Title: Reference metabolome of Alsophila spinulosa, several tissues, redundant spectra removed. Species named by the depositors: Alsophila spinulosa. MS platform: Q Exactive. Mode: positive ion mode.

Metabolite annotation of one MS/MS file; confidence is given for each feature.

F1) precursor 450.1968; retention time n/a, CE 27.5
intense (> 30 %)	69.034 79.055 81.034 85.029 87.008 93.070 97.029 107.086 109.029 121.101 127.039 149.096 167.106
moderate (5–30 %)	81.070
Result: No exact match. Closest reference: jasminoside R, CC1=C(C(=O)OC2OC(COC3OC(CO)C(O)C(O)C3O)C(O)C(O)C2O)C(C)(C)CC=C1 ([M+NH4]+ 508.2389), shifted by -58.0419 (-C3H6O). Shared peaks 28, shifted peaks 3. Likely C19H28O11, observed as [M+NH4]+. The scaffold is a hypothesis.

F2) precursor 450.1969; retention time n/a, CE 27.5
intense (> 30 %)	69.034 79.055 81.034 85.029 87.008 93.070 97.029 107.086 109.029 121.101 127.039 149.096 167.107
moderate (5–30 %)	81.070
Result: C19H32NO11+; most likely C19H28O11 as [M+NH4]+. No structure assigned. Confidence 0.96.

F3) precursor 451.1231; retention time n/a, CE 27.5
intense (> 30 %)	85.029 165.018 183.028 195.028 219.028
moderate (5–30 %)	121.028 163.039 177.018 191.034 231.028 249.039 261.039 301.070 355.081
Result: [M+H]+ of 2-(3,4-dihydroxyphenyl)-5,7-dihydroxy-6-[3,4,5-trihydroxy-6-(hydroxymethyl)oxan-2-yl]-2,3-dihydrochromen-4-one (C21H22O11); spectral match. Oc1cc2c(c(O)c1C1OC(CO)C(O)C(O)C1O)C(=O)CC(c1ccc(O)c(O)c1)O2. Belongs to Flavonoids.

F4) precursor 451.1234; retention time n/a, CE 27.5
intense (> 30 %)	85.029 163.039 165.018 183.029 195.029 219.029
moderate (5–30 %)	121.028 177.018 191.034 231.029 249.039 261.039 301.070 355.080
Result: Level 2: 2-(3,4-dihydroxyphenyl)-5,7-dihydroxy-6-[3,4,5-trihydroxy-6-(hydroxymethyl)oxan-2-yl]-2,3-dihydrochromen-4-one | C21H22O11 | [M+H]+ | O=C1CC(c2ccc(O)c(O)c2)Oc2cc(O)c(C3OC(CO)C(O)C(O)C3O)c(O)c21

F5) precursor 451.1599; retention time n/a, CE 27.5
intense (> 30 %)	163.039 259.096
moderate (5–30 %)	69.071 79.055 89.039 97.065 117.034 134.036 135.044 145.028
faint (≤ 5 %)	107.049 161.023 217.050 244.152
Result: C22H27O10+; most likely C22H26O10 as [M+H]+. No structure assigned. Class: Organooxygen compounds. Confidence 0.71.

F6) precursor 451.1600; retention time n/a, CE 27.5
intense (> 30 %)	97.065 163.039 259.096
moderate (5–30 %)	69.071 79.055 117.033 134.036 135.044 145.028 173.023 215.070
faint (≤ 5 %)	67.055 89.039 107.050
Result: C22H27O10+; most likely C22H26O10 as [M+H]+. No structure assigned. Class: Organooxygen compounds. Confidence 0.71.

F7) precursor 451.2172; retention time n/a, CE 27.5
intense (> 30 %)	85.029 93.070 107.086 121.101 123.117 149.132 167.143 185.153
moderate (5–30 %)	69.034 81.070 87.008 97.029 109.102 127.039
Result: Best ion formula, uncertain: C20H35O11+. Confidence 0.83.

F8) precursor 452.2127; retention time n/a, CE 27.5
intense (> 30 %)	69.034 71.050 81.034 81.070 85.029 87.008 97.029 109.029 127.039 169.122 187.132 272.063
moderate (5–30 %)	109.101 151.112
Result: C19H34NO11+; most likely C19H30O11 as [M+NH4]+. No structure assigned. Confidence 0.96.

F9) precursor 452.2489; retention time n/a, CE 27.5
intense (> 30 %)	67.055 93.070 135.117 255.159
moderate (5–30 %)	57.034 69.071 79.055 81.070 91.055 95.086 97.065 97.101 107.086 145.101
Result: C20H38NO10+; most likely C20H34O10 as [M+NH4]+. No structure assigned. Confidence 0.96.

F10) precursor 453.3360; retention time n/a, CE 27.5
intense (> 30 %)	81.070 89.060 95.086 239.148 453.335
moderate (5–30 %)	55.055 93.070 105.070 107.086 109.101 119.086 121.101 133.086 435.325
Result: The ion is C30H45O3+. Confidence 1.00.

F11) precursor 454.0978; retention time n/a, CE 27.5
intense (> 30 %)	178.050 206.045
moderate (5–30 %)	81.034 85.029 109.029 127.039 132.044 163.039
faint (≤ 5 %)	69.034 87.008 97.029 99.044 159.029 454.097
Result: The ion is C19H20NO12+. Confidence 0.99.

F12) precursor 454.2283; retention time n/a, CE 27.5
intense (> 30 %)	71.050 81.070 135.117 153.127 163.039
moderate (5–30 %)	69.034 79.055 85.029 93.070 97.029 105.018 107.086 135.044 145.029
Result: C19H36NO11+; most likely C19H32O11 as [M+NH4]+. No structure assigned. Confidence 0.96.
